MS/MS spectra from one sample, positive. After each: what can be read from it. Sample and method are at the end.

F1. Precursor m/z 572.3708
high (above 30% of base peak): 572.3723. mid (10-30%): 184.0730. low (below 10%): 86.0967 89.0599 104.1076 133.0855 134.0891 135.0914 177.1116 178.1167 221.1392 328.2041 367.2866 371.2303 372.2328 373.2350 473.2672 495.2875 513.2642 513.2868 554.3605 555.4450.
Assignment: Main product ions: 373.2350 C16H38O7P+, 184.0730 C5H15NO4P+. Level 3: LPC 22:4 | C30H54NO7P | [M+H]+. Double-bond position and branching are not determined. RT = 115 s

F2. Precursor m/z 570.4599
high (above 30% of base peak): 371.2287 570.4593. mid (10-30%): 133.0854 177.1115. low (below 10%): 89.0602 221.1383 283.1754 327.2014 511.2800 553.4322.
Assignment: C29H64NO9+; most likely C29H60O9 as [M+NH4]+. No structure assigned. Likely class: Organooxygen compounds. RT = 117 s.
Ranked candidates for C29H60O9 [M+NH4]+: CCCCCCCCCCCC(C)OCCOCCOCCOCCOCCOCCOCCOCCO (0.23) | CCCCCCCCCCCCCOCCOCCOCCOCCOCCOCCOCCOCCO (0.06) | CCCCCCC(CCCCCC)OCCOCCOCCOCCOCCOCCOCCOCCO (in silico) (0.03) | something else (0.68)

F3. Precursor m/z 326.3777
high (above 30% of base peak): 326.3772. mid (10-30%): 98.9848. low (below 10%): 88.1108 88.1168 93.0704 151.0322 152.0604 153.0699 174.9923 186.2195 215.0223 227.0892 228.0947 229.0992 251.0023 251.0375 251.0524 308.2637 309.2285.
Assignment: Unknown. RT = 124 s

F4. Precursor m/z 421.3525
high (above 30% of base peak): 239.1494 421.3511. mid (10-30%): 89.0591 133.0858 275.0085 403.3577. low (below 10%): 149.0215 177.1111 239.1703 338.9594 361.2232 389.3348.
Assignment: C23H49O6+; most likely C23H48O6 as [M+H]+. No structure assigned. Likely class: Organooxygen compounds. RT = 127 s.
Ranked candidates for C23H48O6 [M+H]+: 2-[2-[2-[2-(2-tridecoxyethoxy)ethoxy]ethoxy]ethoxy]ethanol, CCCCCCCCCCCCCOCCOCCOCCOCCOCCO (0.08) | CCCCCCCCCCCC(C)OCCOCCOCCOCCOCCO (in silico) (0.04) | something else (0.88)

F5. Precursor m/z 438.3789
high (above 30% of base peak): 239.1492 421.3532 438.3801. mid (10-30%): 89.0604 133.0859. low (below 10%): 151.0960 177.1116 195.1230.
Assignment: Peaks explained: 421.3532 C23H49O6+, 239.1492 C10H23O6+. C23H52NO6+; most likely C23H48O6 as [M+NH4]+. No structure assigned. Likely class: Organooxygen compounds. RT = 127 s.
Ranked candidates for C23H48O6 [M+NH4]+: 2-[2-[2-[2-(2-tridecoxyethoxy)ethoxy]ethoxy]ethoxy]ethanol, CCCCCCCCCCCCCOCCOCCOCCOCCOCCO (0.20) | CCCCCCCCCCCC(C)OCCOCCOCCOCCOCCO (in silico) (0.08) | CC(C)CC(C)CCCC(C)CCOCCOCCOCCOCCOCCO (0.03) | something else (0.69)

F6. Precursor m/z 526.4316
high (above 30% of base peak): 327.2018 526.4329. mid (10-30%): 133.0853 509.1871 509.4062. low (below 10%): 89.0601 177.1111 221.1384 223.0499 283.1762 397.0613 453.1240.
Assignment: C27H60NO8+; most likely C27H56O8 as [M+NH4]+. No structure assigned. Likely class: Organooxygen compounds. RT = 128 s

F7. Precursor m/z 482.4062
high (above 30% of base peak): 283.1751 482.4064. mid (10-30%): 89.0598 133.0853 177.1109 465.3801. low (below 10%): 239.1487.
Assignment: Peaks explained: 465.3801 C25H53O7+, 283.1751 C12H27O7+. C25H56NO7+; most likely C25H52O7 as [M+NH4]+. No structure assigned. Likely class: Organooxygen compounds. RT = 129 s.
Ranked candidates for C25H52O7 [M+NH4]+: CCCCCCCCCCCCCOCCOCCOCCOCCOCCOCCO (0.22) | CCCCCCCCCCCC(C)OCCOCCOCCOCCOCCOCCO (in silico) (0.10) | something else (0.68)

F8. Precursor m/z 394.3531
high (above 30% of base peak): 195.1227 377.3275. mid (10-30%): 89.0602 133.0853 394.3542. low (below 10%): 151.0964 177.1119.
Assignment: C21H48NO5+; most likely C21H44O5 as [M+NH4]+. No structure assigned. Likely class: Organooxygen compounds. RT = 132 s.
Ranked candidates for C21H44O5 [M+NH4]+: 2-[2-[2-(2-tridecoxyethoxy)ethoxy]ethoxy]ethanol, CCCCCCCCCCCCCOCCOCCOCCOCCO (0.26) | 2-[2-[2-[2-(11-methyldodecoxy)ethoxy]ethoxy]ethoxy]ethanol, CC(C)CCCCCCCCCCOCCOCCOCCOCCO (0.03) | something else (0.71)

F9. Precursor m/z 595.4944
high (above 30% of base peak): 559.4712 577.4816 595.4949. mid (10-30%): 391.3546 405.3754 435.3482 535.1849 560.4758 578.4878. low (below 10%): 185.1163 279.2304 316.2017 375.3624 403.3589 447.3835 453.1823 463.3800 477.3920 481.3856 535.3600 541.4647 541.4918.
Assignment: Peaks explained: 577.4816 C36H65O5+, 559.4712 C36H63O4+, 435.3482 C27H47O4+, 391.3546 C26H47O2+. C36H67O6+; most likely C36H66O6 as [M+H]+. No structure assigned. RT = 140 s.
Ranked candidates for C36H66O6 [M+H]+: CCCCCCC(O)CC=CCCCCCCC(C(=O)O)C(=CCC(O)CCCCCC)CCCCCCCC(=O)O (0.07) | CCCCCCC1C=CC(CCCCCCCC(=O)O)C(C(O)C(O)CCCCCCCC(=O)O)C1CCCCCC (in silico) (0.07) | 13,24-dioxohexatriacontanedioic acid, O=C(O)CCCCCCCCCCCC(=O)CCCCCCCCCCC(=O)CCCCCCCCCCCC(=O)O (0.05) | CCCCCCC(O)CC=CCCCCCCC(C(=O)O)C(=CCCCCCCCCO)CCCCCCCC(=O)O (0.03) | something else (0.78)

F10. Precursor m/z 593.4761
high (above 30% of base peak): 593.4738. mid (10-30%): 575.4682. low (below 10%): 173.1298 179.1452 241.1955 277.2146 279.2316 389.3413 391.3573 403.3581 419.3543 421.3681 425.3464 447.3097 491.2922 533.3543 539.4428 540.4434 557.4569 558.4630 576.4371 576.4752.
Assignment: The ion is C36H65O6+. Likely class: Fatty Acyls. RT = 143 s

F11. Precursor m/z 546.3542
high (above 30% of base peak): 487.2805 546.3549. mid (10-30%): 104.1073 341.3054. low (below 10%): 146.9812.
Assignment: The precursor loses C3H9N (trimethylamine) to 487.2805. Characteristic ions: 104.1073 choline. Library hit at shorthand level: LPC 18:0 | C26H54NO7P | [M+Na]+. Class: lysophosphatidylcholine. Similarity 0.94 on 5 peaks. RT = 148 s

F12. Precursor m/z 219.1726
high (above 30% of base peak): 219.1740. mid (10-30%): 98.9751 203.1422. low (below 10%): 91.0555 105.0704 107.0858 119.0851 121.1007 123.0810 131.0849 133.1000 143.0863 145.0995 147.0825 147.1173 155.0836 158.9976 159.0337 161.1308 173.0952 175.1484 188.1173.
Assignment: The ion is C15H23O+. RT = 154 s.
Ranked candidates for C15H24O2 [M+H-H2O]+: 3,5-Di-tert-butyl-4-hydroxybenzyl alcohol, CC(C)(C)c1cc(CO)cc(C(C)(C)C)c1O (0.30) | something else (0.70)

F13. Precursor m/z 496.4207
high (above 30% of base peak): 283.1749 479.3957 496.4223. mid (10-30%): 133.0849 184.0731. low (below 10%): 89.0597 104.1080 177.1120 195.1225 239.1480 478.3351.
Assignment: Main product ions: 479.3957 C26H55O7+, 283.1749 C12H27O7+. C26H58NO7+; most likely C26H54O7 as [M+NH4]+. No structure assigned. Likely class: Organooxygen compounds. RT = 155 s.
Ranked candidates for C26H54O7 [M+NH4]+: 3,6,9,12,15,18-Hexaoxadotriacontan-1-ol, CCCCCCCCCCCCCCOCCOCCOCCOCCOCCOCCO (0.48) | CCCCCCCCCCCCC(C)OCCOCCOCCOCCOCCOCCO (in silico) (0.05) | something else (0.47)

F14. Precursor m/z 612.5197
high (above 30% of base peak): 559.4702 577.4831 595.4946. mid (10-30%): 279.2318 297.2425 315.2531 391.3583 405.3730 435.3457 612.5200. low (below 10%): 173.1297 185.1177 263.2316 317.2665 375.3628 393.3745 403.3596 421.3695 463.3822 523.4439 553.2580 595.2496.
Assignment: C36H70NO6+; most likely C36H66O6 as [M+NH4]+. No structure assigned. RT = 156 s

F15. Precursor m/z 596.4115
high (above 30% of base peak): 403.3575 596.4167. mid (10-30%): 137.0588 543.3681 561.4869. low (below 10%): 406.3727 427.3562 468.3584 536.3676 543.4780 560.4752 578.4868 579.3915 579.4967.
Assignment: Peaks explained: 543.3681 C33H51O6+, 403.3575 C27H47O2+, 137.0588 C8H9O2+. C33H58NO8+; most likely C33H54O8 as [M+NH4]+. No structure assigned. RT = 168 s

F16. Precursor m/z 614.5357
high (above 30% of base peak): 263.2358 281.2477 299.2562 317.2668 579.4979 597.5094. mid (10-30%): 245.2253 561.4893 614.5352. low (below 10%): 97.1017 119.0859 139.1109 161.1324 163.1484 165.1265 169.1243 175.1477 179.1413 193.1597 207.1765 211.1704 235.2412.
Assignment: Assigned ions: 579.4979 C36H67O5+, 317.2668 C18H37O4+, 299.2562 C18H35O3+, 281.2477 C18H33O2+. The ion is C36H72NO6+. RT = 179 s

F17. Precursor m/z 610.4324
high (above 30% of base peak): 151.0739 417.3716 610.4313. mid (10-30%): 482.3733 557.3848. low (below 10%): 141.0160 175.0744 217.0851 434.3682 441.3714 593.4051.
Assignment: Fragments: 557.3848 C34H53O6+, 417.3716 C28H49O2+, 151.0739 C9H11O2+. C34H60NO8+; most likely C34H56O8 as [M+NH4]+. No structure assigned. Likely class: Prenol lipids. RT = 181 s.
Ranked candidates for C34H56O8 [M+NH4]+: Cc1c(OC2OC(C(=O)O)C(O)C(O)C2O)cc2c(c1C)OC(C)(CCCC(C)CCCC(C)CCCC(C)C)CC2 (in silico) (0.19) | something else (0.81)

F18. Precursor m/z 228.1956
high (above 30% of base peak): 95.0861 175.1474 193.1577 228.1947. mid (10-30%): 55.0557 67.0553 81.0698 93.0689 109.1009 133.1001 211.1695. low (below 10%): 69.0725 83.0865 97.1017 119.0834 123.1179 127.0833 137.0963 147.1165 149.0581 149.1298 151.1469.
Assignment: Main product ions: 211.1695 C13H23O2+, 193.1577 C13H21O+, 175.1474 C13H19+, 95.0861 C7H11+. The ion is C13H26NO2+. Likely class: Fatty Acyls. RT = 185 s

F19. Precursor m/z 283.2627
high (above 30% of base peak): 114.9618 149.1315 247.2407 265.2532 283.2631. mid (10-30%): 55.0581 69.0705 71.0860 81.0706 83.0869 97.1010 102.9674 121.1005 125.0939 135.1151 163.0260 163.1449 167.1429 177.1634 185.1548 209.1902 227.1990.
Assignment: The ion is C18H35O2+. Likely class: Fatty Acyls. RT = 186 s

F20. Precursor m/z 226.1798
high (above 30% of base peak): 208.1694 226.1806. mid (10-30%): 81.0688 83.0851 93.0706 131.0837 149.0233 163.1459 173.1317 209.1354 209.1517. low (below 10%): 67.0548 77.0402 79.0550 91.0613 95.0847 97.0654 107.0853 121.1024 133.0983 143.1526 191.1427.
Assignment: C13H24NO2+; most likely C13H23NO2 as [M+H]+. No structure assigned. RT = 188 s.
Ranked candidates for C13H23NO2 [M+H]+: NCC1(CC(=O)O)CCC2CCCCC2C1 (0.25) | NCC1(CC(=O)O)CCCC2CCCCC21 (0.06) | 2-[1-(aminomethyl)-3-cyclopentylcyclopentyl]acetic acid, NCC1(CC(=O)O)CCC(C2CCCC2)C1 (0.03) | something else (0.66)

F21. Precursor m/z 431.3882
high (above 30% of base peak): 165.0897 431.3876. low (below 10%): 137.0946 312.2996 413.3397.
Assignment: Fragments: 165.0897 C10H13O2+, 137.0946 C9H13O+. alpha-Tocopherol, Cc1c(C)c2c(c(C)c1O)CCC(C)(CCCC(C)CCCC(C)CCCC(C)C)O2 or a close isomer (C29H50O2, [M+H]+). Likely class: Prenol lipids. RT = 189 s.
Ranked candidates for C29H50O2 [M+H]+: alpha-Tocopherol, Cc1c(C)c2c(c(C)c1O)CCC(C)(CCCC(C)CCCC(C)CCCC(C)C)O2 (0.46) | COc1cc2c(c(C)c1C)OC(C)(CCCC(C)CCCC(C)CCCC(C)C)CC2 (0.03) | something else (0.51)

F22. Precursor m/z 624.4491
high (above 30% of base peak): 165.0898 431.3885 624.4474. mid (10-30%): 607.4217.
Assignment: Main product ions: 607.4217 C35H59O8+, 431.3885 C29H51O2+, 165.0898 C10H13O2+. C35H62NO8+; most likely C35H58O8 as [M+NH4]+. No structure assigned. Likely class: Prenol lipids. RT = 190 s.
Ranked candidates for C35H58O8 [M+NH4]+: Cc1c(C)c2c(c(C)c1OC1OC(C(=O)O)C(O)C(O)C1O)CCC(C)(CCCC(C)CCCC(C)CCCC(C)C)O2 (in silico) (0.23) | something else (0.77)

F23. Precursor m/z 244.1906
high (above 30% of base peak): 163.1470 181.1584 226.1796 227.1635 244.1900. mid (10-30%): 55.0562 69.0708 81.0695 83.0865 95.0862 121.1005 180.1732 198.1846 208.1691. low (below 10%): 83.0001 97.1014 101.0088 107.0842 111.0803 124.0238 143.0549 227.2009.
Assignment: Assigned ions: 227.1635 C13H23O3+, 181.1584 C12H21O+. The ion is C13H26NO3+. Likely class: Fatty Acyls. RT = 201 s.
Ranked candidates for C13H25NO3 [M+H]+: 13-amino-13-oxotridecanoic acid, NC(=O)CCCCCCCCCCCC(=O)O (in silico) (0.11) | something else (0.89)

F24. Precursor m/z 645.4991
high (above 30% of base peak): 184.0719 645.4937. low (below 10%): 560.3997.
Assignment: Lipid: SM 30:2;O2 (C35H69N2O6P, [M+H]+). RT = 228 s

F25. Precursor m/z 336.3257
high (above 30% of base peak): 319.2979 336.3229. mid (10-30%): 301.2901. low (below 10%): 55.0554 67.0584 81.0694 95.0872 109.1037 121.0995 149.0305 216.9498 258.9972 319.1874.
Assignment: Assigned ions: 319.2979 C22H39O+, 301.2901 C22H37+, 81.0694 C6H9+, 55.0554 C4H7+. The ion is C22H42NO+. RT = 235 s

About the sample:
Organism or sample type: Homo sapiens
Preparation in this study: Serum lipid extraction.
Clinical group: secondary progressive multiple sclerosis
Method: LC-QTOF positive mode
Material: serum
Data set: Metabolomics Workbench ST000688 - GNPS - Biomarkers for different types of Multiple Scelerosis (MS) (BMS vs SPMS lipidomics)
